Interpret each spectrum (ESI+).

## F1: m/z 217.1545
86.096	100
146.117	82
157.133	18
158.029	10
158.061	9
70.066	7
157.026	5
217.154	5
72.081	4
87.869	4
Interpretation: Likely formula C10H20N2O3 ([M+H]+, ion C10H21N2O3+). Likely class: Carboxylic acids and derivatives. (p = 0.99). Retention time: 1.9 min.
Annotated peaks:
- 217.154: precursor
- 157.133: C8H17N2O+ (C2H4O2 lost)
- 146.117: C7H16NO2+ (C3H5NO lost)
- 86.096: C5H12N+
- 72.081: C4H10N+
- 70.066: C4H8N+

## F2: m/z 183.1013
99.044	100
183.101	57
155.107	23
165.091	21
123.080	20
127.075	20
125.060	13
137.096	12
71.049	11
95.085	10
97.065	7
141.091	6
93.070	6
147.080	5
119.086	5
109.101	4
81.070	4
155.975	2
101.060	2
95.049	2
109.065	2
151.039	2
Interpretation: Ion formula C10H15O3+; adduct and structure open. (p = 1.00). Retention time: 1.6 min.
Annotated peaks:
- 183.101: precursor
- 165.091: C10H13O2+ (H2O lost)
- 155.107: C9H15O2+ (CO lost)
- 147.080: C10H11O+ (2 H2O lost)
- 141.091: C8H13O2+ (C2H2O lost)
- 137.096: C9H13O+ (CH2O2 lost)
- 127.075: C7H11O2+ (C3H4O lost)
- 125.060: C7H9O2+ (C3H6O lost)
- 123.080: C8H11O+ (C2H4O2 lost)
- 119.086: C9H11+ (CH2O2 + H2O lost)
- 109.101: C8H13+ (C2H2O3 lost)
- 99.044: C5H7O2+ (C5H8O lost)
- 97.065: C6H9O+ (C4H6O2 lost)
- 95.085: C7H11+ (C3H4O3 lost)
- 93.070: C7H9+ (C3H6O3 lost)
- 71.049: C4H7O+

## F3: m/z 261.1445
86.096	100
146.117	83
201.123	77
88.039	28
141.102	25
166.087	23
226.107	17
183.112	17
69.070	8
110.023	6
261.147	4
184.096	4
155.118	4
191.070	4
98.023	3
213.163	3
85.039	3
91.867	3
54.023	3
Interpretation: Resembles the [M+H]+ spectrum of aspartylleucine (CC(C)CC(NC(=O)C(N)CC(=O)O)C(=O)O, m/z 247.1288); the precursor differs by +CH2. That gives C11H20N2O5 ([M+H]+). Most simply one more CH2 (methylated form or homolog), position undetermined. The formula is firmer than the structure. Retention time: 2.0 min.
Annotated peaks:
- 261.147: precursor
- 226.107: C11H16NO4+ (H2O + NH3 lost)
- 201.123: C9H17N2O3+ (C2H4O2 lost)
- 184.096: C9H14NO3+ (C2H7NO2 lost)
- 183.112: C9H15N2O2+ (C2H6O3 lost)
- 166.087: C9H12NO2+ (C2H9NO3 lost)
- 155.118: C8H15N2O+
- 146.117: C7H16NO2+
- 141.102: C7H13N2O+
- 110.023: C5H4NO2+
- 98.023: C4H4NO2+
- 88.039: C3H6NO2+
- 86.096: C5H12N+
- 85.039: C3H5N2O+
- 69.070: C5H9+

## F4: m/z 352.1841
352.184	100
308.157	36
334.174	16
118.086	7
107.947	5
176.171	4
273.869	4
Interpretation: Ion formula C15H27N3NaO5+; adduct and structure open. (p = 0.92). Retention time: 2.0 min.
Possible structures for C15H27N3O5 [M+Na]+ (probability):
- Ile-Thr-Pro, CCC(C)C(N)C(=O)NC(C(=O)N1CCCC1C(=O)O)C(C)O (0.12)
- Leu-Pro-Thr, CC(C)CC(N)C(=O)N1CCCC1C(=O)NC(C(=O)O)C(C)O (0.06)
- COC(=O)C(NC(=O)C(NC(=O)C1CCCN1)C(C)O)C(C)C (in silico) (0.04)
- other (0.78)
Annotated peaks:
- 352.184: precursor
- 334.174: C15H25N3NaO4+ (H2O lost)
- 308.157: C13H23N3NaO4+ (C2H4O lost)
- 118.086: C5H12NO2+

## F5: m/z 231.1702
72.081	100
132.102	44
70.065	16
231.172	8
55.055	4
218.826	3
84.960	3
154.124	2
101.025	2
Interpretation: Likely formula C11H22N2O3 ([M+H]+, ion C11H23N2O3+). Likely class: Carboxylic acids and derivatives. (p = 0.96). Retention time: 2.0 min.
Possible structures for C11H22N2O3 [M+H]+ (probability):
- Valylleucine, CC(C)CC(NC(=O)C(N)C(C)C)C(=O)O (0.08)
- ValylIsoleucine, CCC(C)C(NC(=O)C(N)C(C)C)C(=O)O (0.05)
- other (0.87)
Annotated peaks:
- 231.172: precursor
- 132.102: C6H14NO2+ (C5H9NO lost)
- 72.081: C4H10N+
- 70.065: C4H8N+
- 55.055: C4H7+

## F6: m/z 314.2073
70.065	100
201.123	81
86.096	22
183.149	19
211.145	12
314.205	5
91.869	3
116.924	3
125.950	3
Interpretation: Likely formula C15H27N3O4 ([M+H]+, ion C15H28N3O4+). (p = 1.00). Retention time: 2.1 min.
Annotated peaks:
- 314.205: precursor
- 211.145: C11H19N2O2+
- 201.123: C9H17N2O3+
- 183.149: C10H19N2O+
- 86.096: C5H12N+
- 70.065: C4H8N+

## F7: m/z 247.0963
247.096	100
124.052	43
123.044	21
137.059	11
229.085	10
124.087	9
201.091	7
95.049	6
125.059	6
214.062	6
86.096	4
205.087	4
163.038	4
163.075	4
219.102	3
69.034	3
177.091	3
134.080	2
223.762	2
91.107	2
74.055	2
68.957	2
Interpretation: Ion formula C14H15O4+; adduct and structure open. (p = 1.00). Retention time: 1.6 min.
Annotated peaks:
- 247.096: precursor
- 229.085: C14H13O3+ (H2O lost)
- 219.102: C13H15O3+ (CO lost)
- 214.062: C13H10O3+•
- 205.087: C12H13O3+ (C2H2O lost)
- 201.091: C13H13O2+ (CH2O2 lost)
- 177.091: C11H13O2+ (C3H2O2 lost)
- 163.075: C10H11O2+ (C4H4O2 lost)
- 163.038: C9H7O3+ (C5H8O lost)
- 137.059: C8H9O2+
- 125.059: C7H9O2+
- 124.052: C7H8O2+•
- 123.044: C7H7O2+
- 95.049: C6H7O+
- 69.034: C4H5O+

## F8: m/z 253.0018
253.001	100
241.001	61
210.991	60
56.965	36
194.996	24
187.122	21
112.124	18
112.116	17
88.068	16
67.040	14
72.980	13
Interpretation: No annotation. Retention time: 2.0 min.

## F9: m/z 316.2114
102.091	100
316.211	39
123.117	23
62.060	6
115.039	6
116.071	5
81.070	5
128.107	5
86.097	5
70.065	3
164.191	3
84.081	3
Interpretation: Likely formula C16H29NO5 ([M+H]+, ion C16H30NO5+). Likely class: Fatty Acyls. (p = 0.97). Retention time: 1.9 min.
Possible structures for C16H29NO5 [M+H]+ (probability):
- COC(=O)CCC(=O)OCCN1C(C)(C)CC(O)CC1(C)C (0.10)
- CC1(C)CC(OC(=O)CCCC(=O)O)CC(C)(C)N1CCO (in silico) (0.04)
- COC(=O)CCC(=O)OC1CC(C)(C)N(CCO)C(C)(C)C1 (in silico) (0.04)
- other (0.82)
Annotated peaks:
- 316.211: precursor
- 128.107: C7H14NO+
- 123.117: C9H15+
- 116.071: C5H10NO2+
- 115.039: C5H7O3+
- 102.091: C5H12NO+
- 86.097: C5H12N+
- 81.070: C6H9+
- 62.060: C2H8NO+

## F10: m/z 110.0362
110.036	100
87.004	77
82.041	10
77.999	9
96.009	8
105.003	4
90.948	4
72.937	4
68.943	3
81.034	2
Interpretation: Unknown. Retention time: 1.9 min.

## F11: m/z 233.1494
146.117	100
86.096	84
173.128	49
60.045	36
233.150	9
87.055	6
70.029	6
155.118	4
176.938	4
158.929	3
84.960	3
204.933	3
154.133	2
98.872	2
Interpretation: Likely formula C10H20N2O4 ([M+H]+, ion C10H21N2O4+). Likely class: Carboxylic acids and derivatives. (p = 0.98). Retention time: 1.7 min.
Possible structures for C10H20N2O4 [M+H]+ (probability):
- CCC(C)C(NC(=O)C(N)CO)C(=O)OC (in silico) (0.12)
- other (0.88)
Annotated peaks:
- 233.150: precursor
- 173.128: C8H17N2O2+ (C2H4O2 lost)
- 155.118: C8H15N2O+ (C2H6O3 lost)
- 146.117: C7H16NO2+ (C3H5NO2 lost)
- 87.055: C3H7N2O+
- 86.096: C5H12N+
- 70.029: C3H4NO+
- 60.045: C2H6NO+

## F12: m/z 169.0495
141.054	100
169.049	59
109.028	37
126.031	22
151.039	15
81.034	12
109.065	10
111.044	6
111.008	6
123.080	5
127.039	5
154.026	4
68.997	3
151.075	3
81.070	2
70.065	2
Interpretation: Ion formula C8H9O4+; adduct and structure open. (p = 1.00). Retention time: 1.5 min.
Annotated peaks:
- 169.049: precursor
- 151.039: C8H7O3+ (H2O lost)
- 141.054: C7H9O3+ (CO lost)
- 127.039: C6H7O3+ (C2H2O lost)
- 126.031: C6H6O3+•
- 111.044: C6H7O2+ (C2H2O2 lost)
- 111.008: C5H3O3+ (C3H6O lost)
- 109.028: C6H5O2+ (C2H4O2 lost)
- 81.034: C5H5O+ (C3H4O3 lost)

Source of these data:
Source given for the study: environmental samples
MS platform: Q Exactive
Method: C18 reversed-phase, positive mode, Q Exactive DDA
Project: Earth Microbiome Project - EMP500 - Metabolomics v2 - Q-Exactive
